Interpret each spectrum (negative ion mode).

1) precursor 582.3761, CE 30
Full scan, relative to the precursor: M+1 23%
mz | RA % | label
508.337 | 27 | C25H51NO7P- loss of C3H6O2
283.263 | 100 | C18H35O2-
199.219 | 10 | 
Annotation?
[M+CH3COO]- of LPC 18:0, C26H54NO7P. Confidence 1.00. RT 2.0 min.

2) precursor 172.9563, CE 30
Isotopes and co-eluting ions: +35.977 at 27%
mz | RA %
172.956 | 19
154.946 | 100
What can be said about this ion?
The ion is C7H3Cl2O-. Possibly formed in the source. Confidence 0.92. RT 1.8 min.

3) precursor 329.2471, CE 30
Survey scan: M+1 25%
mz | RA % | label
329.247 | 100 | precursor
304.222 | 1 | 
300.854 | 1 | 
285.257 | 8 | C21H33- loss of CO2
251.200 | 1 | C16H27O2- loss of C6H6
231.211 | 2 | C17H27- loss of C5H6O2
211.059 | 1 | 
197.178 | 3 | 
143.957 | 1 | 
141.015 | 1 | 
95.956 | 1 | 
71.012 | 1 | 
70.094 | 1 | 
Annotation?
Likely formula C22H34O2 ([M-H]-, ion C22H33O2-). Likely class: Fatty Acyls. Confidence 0.96. RT 2.0 min.

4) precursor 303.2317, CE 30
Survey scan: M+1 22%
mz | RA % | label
303.232 | 100 | precursor
285.222 | 1 | C20H29O- loss of H2O
259.241 | 10 | C19H31- loss of CO2
209.199 | 1 | 
205.195 | 2 | C15H25- loss of C5H6O2
83.048 | 1 | 
78.915 | 1 | 
What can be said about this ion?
The ion is C20H31O2-. Likely class: Fatty Acyls. Confidence 1.00. RT 1.9 min.

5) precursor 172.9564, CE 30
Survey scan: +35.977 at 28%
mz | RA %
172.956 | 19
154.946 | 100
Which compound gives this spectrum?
The ion is C7H3Cl2O-. Possibly formed in the source. Confidence 0.92. RT 1.9 min.

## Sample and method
Mass spectrometer: Thermo Q Exactive Plus Orbitrap
Preparation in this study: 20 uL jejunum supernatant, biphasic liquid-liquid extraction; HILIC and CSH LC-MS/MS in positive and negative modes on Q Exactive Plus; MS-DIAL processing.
Run type: pooled QC
Method: CSH, negative mode
Run details: material: Jejunum
Dataset: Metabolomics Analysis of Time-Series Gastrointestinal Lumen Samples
